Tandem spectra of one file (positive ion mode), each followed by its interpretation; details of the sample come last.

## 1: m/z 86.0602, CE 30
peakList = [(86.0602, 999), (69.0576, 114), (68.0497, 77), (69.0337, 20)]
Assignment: Ion C4H8NO+, likely [M+H]+ of C4H7NO; structure open. tR 3.5 min.
Assigned peaks: 86.0602 precursor; 69.0337 C4H5O+ (loss of NH3); 68.0497 C4H6N+ (loss of H2O)

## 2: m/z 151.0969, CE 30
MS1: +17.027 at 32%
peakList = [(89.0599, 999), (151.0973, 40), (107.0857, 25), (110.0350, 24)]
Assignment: Ion C6H15O4+, likely [M+H]+ of C6H14O4; structure open. tR 4.6 min.
Possible structures for C6H14O4 [M+H]+ (probability): Triethylene glycol, OCCOCCOCCO, p=46%; other, p=54%
Assigned peaks: 151.0973 precursor; 89.0599 C4H9O2+ (loss of C2H6O2)

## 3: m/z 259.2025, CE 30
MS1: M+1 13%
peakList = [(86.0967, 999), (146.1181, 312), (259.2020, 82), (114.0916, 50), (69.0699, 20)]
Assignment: Ion C13H27N2O3+, likely [M+H]+ of C13H26N2O3; structure open. tR 3.6 min.
Assigned peaks: 259.2020 precursor; 146.1181 C7H16NO2+ (loss of C6H11NO); 114.0916 C6H12NO+ (loss of C7H15NO2); 86.0967 C5H12N+ (loss of C8H15NO3)

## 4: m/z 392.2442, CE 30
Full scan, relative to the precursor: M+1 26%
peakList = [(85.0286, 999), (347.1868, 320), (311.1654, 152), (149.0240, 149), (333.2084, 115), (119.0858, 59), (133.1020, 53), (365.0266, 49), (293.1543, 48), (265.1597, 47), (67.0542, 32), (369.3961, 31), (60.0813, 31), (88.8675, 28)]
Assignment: Ion formula probably C22H34NO5+. tR 4.2 min.
Assigned peaks: 347.1868 C20H27O5+ (loss of C2H7N); 311.1654 C20H23O3+ (loss of C2H11NO2); 293.1543 C20H21O2+ (loss of C2H13NO3); 265.1597 C19H21O+ (loss of C3H13NO4); 149.0240 C8H5O3+; 133.1020 C10H13+; 119.0858 C9H11+; 85.0286 C4H5O2+

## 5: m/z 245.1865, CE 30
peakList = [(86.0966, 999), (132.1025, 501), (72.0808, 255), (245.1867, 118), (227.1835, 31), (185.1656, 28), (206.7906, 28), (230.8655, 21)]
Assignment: Ion C12H25N2O3+, likely [M+H]+ of C12H24N2O3; structure open. tR 3.9 min.
Possible structures for C12H24N2O3 [M+H]+ (probability): Isoleucylisoleucine, CCC(C)C(N)C(=O)NC(C(=O)O)C(C)CC, p=6%; Leucylleucine, CC(C)CC(N)C(=O)NC(CC(C)C)C(=O)O, p=5%; H-Leu-Ile-OH, CCC(C)C(NC(=O)C(N)CC(C)C)C(=O)O, p=5%; H-Ile-Leu-OH, CCC(C)C(N)C(=O)NC(CC(C)C)C(=O)O, p=4%; other, p=80%
Assigned peaks: 245.1867 precursor; 132.1025 C6H14NO2+ (loss of C6H11NO); 86.0966 C5H12N+ (loss of C7H13NO3); 72.0808 C4H10N+ (loss of C8H15NO3)

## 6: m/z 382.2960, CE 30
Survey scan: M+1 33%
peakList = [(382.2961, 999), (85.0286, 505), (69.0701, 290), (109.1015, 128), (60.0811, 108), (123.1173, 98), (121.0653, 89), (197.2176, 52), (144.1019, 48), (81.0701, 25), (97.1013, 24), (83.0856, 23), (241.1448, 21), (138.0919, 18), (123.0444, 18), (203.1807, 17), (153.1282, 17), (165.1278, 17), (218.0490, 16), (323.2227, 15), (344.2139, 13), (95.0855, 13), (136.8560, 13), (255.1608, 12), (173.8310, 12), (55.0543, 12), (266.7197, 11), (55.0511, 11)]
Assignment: Lipid: CAR 15:2 (C22H39NO4, [M+H]+). Double-bond position and branching are not determined. tR 3.7 min.
Assigned peaks: 382.2961 precursor; 241.1448 C13H21O4+ (loss of C9H19N); 144.1019 C7H14NO2+; 123.1173 C9H15+; 121.0653 C8H9O+; 109.1015 C8H13+; 97.1013 C7H13+; 85.0286 C4H5O2+; 83.0856 C6H11+; 81.0701 C6H9+; 69.0701 C5H9+; 60.0811 C3H10N+

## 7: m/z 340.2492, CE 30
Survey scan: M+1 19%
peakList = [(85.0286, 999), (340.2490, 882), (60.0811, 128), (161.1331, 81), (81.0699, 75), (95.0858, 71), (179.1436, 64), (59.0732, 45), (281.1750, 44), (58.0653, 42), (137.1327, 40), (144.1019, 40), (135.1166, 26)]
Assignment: acylcarnitine; CAR 12:2; C19H33NO4; [M+H]+. tR 4.4 min.
Assigned peaks: 340.2490 precursor; 281.1750 C16H25O4+ (loss of C3H9N); 179.1436 C12H19O+ (loss of C7H15NO3); 161.1331 C12H17+ (loss of C7H17NO4); 144.1019 C7H14NO2+ (loss of C12H20O2); 137.1327 C10H17+; 95.0858 C7H11+; 85.0286 C4H5O2+; 81.0699 C6H9+; 60.0811 C3H10N+; 58.0653 C3H8N+

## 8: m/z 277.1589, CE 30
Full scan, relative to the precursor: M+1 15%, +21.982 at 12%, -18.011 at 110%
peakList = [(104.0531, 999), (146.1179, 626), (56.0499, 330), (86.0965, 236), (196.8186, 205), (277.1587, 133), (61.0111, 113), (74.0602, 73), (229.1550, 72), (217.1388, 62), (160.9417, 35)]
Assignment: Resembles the [M+H]+ spectrum of Met-Leu (CSCCC(N)C(=O)NC(CC(C)C)C(=O)O, m/z 263.1424); the precursor differs by +CH2. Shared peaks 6, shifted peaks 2. Formula C12H24N2O3S, [M+H]+. Reads as one more CH2 (methylated form or homolog). Treat the relationship as a lead only. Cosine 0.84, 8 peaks. tR 3.7 min.
Assigned peaks: 277.1587 precursor; 229.1550 C11H21N2O3+ (loss of CH4S); 146.1179 C7H16NO2+ (loss of C5H9NOS); 104.0531 C4H10NS+ (loss of C8H15NO3); 86.0965 C5H12N+ (loss of C7H13NO3S); 74.0602 C3H8NO+; 61.0111 C2H5S+; 56.0499 C3H6N+

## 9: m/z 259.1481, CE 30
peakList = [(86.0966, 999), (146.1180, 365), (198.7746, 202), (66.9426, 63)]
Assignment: Composition C12H23N2O2S+; not identified further. This ion alone may not settle the call. tR 3.7 min.
Assigned peaks: 146.1180 C7H16NO2+ (loss of C5H7NS); 86.0966 C5H12N+ (loss of C7H11NO2S)

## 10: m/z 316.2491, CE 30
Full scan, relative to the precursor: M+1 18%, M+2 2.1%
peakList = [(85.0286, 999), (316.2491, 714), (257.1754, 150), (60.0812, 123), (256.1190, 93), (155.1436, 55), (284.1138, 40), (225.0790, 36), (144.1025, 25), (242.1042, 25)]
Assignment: Lipid CAR 10:0 (C17H33NO4, [M+H]+), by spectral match. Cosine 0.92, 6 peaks. tR 4.4 min.
Assigned peaks: 316.2491 precursor; 257.1754 C14H25O4+ (loss of C3H9N); 155.1436 C10H19O+ (loss of C7H15NO3); 144.1025 C7H14NO2+ (loss of C10H20O2); 85.0286 C4H5O2+; 60.0812 C3H10N+

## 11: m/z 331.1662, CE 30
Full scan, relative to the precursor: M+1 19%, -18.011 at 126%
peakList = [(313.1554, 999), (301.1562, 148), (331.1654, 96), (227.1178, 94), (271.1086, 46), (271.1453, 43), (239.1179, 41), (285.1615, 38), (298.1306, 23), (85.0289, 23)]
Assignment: Ion C18H23N2O4+, likely [M+H]+ of C18H22N2O4; structure open. tR 4.3 min.
Assigned peaks: 331.1654 precursor; 313.1554 C18H21N2O3+ (loss of H2O); 301.1562 C17H21N2O3+ (loss of CH2O); 271.1453 C16H19N2O2+ (loss of C2H4O2); 271.1086 C15H15N2O3+ (loss of C3H8O); 239.1179 C15H15N2O+ (loss of C3H8O3); 227.1178 C14H15N2O+ (loss of C4H8O3)

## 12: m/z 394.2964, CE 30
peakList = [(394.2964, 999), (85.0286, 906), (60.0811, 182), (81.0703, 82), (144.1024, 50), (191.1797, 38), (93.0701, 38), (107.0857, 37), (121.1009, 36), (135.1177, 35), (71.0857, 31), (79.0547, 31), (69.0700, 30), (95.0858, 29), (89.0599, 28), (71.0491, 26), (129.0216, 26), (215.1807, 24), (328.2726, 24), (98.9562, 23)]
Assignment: Composition C23H40NO4+; not identified further. Likely class: Fatty Acyls. tR 3.6 min.
Assigned peaks: 394.2964 precursor; 191.1797 C14H23+; 144.1024 C7H14NO2+; 121.1009 C9H13+; 107.0857 C8H11+; 93.0701 C7H9+; 85.0286 C4H5O2+; 81.0703 C6H9+; 60.0811 C3H10N+

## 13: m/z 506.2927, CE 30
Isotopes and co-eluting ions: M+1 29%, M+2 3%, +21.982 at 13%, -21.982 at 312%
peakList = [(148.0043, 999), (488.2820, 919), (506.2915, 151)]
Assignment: Ion C26H45NNaO5S+, likely [M+Na]+ of C26H45NO5S; structure open. tR 4.5 min.
Possible structures for C26H45NO5S [M+Na]+ (probability): CC(CCC(=O)NCCS(=O)(=O)O)C1CCC2C3C(O)CC4CCCCC4(C)C3CCC12C, p=8%; CC(CCC(=O)NCCS(=O)(=O)O)C1CCC2C3CCC4CC(O)CCC4(C)C3CC(C)C12, p=4%; other, p=88%
Assigned peaks: 506.2915 precursor; 488.2820 C26H43NNaO4S+ (loss of H2O); 148.0043 C2H7NNaO3S+

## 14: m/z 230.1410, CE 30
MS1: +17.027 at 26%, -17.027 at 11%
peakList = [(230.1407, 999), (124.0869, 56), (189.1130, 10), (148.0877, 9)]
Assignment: Composition C12H16N5+; not identified further. tR 4.4 min.
Assigned peaks: 230.1407 precursor; 189.1130 C10H13N4+ (loss of C2H3N); 148.0877 C8H10N3+ (loss of C4H6N2); 124.0869 C6H10N3+ (loss of C6H6N2)

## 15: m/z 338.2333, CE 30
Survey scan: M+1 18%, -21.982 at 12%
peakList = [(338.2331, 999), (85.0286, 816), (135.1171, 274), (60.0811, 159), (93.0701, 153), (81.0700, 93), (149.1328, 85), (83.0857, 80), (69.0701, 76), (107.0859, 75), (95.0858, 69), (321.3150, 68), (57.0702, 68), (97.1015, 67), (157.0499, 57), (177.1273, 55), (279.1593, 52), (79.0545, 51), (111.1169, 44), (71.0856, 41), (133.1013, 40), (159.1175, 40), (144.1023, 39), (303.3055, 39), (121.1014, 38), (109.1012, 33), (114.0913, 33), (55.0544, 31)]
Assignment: Fragments are those of a acylcarnitine. Mass fits CAR 12:3, C19H31NO4, as [M+H]+. The chain is known only by its carbons and double bonds. tR 4.5 min.
Assigned peaks: 338.2331 precursor; 279.1593 C16H23O4+ (loss of C3H9N); 177.1273 C12H17O+ (loss of C7H15NO3); 159.1175 C12H15+ (loss of C7H17NO4); 157.0499 C7H9O4+ (loss of C12H23N); 149.1328 C11H17+ (loss of C8H15NO4); 144.1023 C7H14NO2+ (loss of C12H18O2); 135.1171 C10H15+; 133.1013 C10H13+; 121.1014 C9H13+; 114.0913 C6H12NO+; 111.1169 C8H15+; 109.1012 C8H13+; 107.0859 C8H11+; 97.1015 C7H13+; 95.0858 C7H11+; 93.0701 C7H9+; 85.0286 C4H5O2+; 83.0857 C6H11+; 81.0700 C6H9+; 79.0545 C6H7+; 71.0856 C5H11+; 69.0701 C5H9+; 60.0811 C3H10N+; 57.0702 C4H9+

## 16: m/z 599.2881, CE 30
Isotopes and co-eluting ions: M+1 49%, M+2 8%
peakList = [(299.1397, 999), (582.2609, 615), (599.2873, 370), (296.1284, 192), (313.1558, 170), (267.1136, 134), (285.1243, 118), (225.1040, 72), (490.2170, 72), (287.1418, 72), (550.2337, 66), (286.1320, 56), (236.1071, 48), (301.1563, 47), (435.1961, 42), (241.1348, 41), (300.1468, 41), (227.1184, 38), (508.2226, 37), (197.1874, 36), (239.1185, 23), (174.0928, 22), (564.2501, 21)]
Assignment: Ion C34H39N4O6+, likely [M+H]+ of C34H38N4O6; structure open. Likely class: Tetrapyrroles and derivatives. tR 4.5 min.
Assigned peaks: 599.2873 precursor; 582.2609 C34H36N3O6+ (loss of NH3); 550.2337 C33H32N3O5+ (loss of CH7NO); 435.1961 C30H27O3+ (loss of C4H12N4O3); 313.1558 C18H21N2O3+; 301.1563 C17H21N2O3+; 299.1397 C17H19N2O3+; 296.1284 C18H18NO3+; 285.1243 C16H17N2O3+; 267.1136 C16H15N2O2+; 241.1348 C15H17N2O+; 236.1071 C16H14NO+

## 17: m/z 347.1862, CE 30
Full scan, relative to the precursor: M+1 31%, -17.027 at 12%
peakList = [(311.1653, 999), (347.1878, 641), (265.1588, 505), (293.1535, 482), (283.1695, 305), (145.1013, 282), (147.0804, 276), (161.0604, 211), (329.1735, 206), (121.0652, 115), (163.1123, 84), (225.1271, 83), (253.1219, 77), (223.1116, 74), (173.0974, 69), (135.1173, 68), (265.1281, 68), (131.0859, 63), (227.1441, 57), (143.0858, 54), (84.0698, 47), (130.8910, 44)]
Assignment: Composition C20H27O5+; not identified further. tR 4.2 min.
Assigned peaks: 347.1878 precursor; 311.1653 C20H23O3+ (loss of 2 H2O); 293.1535 C20H21O2+ (loss of 3 H2O); 283.1695 C19H23O2+ (loss of CH2O2 + H2O); 265.1588 C19H21O+ (loss of CH6O4); 227.1441 C16H19O+ (loss of C4H8O4); 225.1271 C16H17O+ (loss of C4H10O4); 173.0974 C12H13O+ (loss of C8H14O4); 163.1123 C11H15O+ (loss of C9H12O4); 161.0604 C10H9O2+ (loss of C10H18O3); 147.0804 C10H11O+; 145.1013 C11H13+; 143.0858 C11H11+; 135.1173 C10H15+; 131.0859 C10H11+; 121.0652 C8H9O+

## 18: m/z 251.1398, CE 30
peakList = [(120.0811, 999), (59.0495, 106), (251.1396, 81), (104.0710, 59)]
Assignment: Composition C13H19N2O3+; not identified further. tR 3.9 min.
Possible structures for C13H18N2O3 [M+H]+ (probability): COC(=O)C(C)NC(=O)C(N)Cc1ccccc1, p=19%; other, p=81%
Assigned peaks: 251.1396 precursor; 120.0811 C8H10N+ (loss of C5H9NO3); 104.0710 C4H10NO2+ (loss of C9H9NO); 59.0495 C3H7O+ (loss of C10H12N2O2)

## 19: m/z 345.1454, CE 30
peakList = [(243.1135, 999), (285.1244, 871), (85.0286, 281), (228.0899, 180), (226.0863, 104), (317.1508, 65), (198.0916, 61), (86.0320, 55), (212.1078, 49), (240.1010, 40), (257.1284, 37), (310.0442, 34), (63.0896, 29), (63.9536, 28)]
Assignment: Ion formula probably C18H21N2O5+. tR 4.2 min.
Assigned peaks: 317.1508 C17H21N2O4+ (loss of CO); 285.1244 C16H17N2O3+ (loss of C2H4O2); 243.1135 C14H15N2O2+ (loss of C4H6O3); 228.0899 C13H12N2O2+•; 226.0863 C14H12NO2+ (loss of C4H9NO3); 212.1078 C14H14NO+ (loss of C4H7NO4); 198.0916 C13H12NO+ (loss of C5H9NO4); 85.0286 C4H5O2+

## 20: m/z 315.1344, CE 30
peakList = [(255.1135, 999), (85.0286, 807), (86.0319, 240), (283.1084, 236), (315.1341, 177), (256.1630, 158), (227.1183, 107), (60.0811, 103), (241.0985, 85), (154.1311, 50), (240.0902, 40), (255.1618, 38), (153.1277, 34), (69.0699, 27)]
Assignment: Composition C17H19N2O4+; not identified further. tR 4.5 min.
Assigned peaks: 315.1341 precursor; 283.1084 C16H15N2O3+ (loss of CH4O); 255.1135 C15H15N2O2+ (loss of C2H4O2); 241.0985 C14H13N2O2+ (loss of C3H6O2); 227.1183 C14H15N2O+ (loss of C3H4O3); 85.0286 C4H5O2+; 60.0811 C3H10N+

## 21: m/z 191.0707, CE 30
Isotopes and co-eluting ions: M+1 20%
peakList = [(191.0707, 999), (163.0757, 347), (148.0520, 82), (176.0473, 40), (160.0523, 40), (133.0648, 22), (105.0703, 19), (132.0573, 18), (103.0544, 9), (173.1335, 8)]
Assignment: Composition C11H11O3+; not identified further. Likely class: Cinnamic acids and derivatives. tR 3.4 min.
Assigned peaks: 191.0707 precursor; 176.0473 C10H8O3+•; 163.0757 C10H11O2+ (loss of CO); 160.0523 C10H8O2+•; 148.0520 C9H8O2+•; 133.0648 C9H9O+ (loss of C2H2O2); 105.0703 C8H9+ (loss of C3H2O3)

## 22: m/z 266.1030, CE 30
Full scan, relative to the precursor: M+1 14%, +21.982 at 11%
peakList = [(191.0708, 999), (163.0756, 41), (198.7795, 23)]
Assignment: Composition C13H16NO5+; not identified further. tR 3.4 min.
Assigned peaks: 191.0708 C11H11O3+ (loss of C2H5NO2); 163.0756 C10H11O2+ (loss of C3H5NO3)

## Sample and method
Source: Homo sapiens
Acquired on: Thermo Q Exactive Plus Orbitrap
Study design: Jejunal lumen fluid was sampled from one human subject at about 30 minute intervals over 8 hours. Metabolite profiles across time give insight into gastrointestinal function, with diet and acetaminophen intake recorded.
Time: time point 3
Material: jejunum lumen supernatant
Method: HILIC, positive mode
Sample: factor: Time point 3
Title: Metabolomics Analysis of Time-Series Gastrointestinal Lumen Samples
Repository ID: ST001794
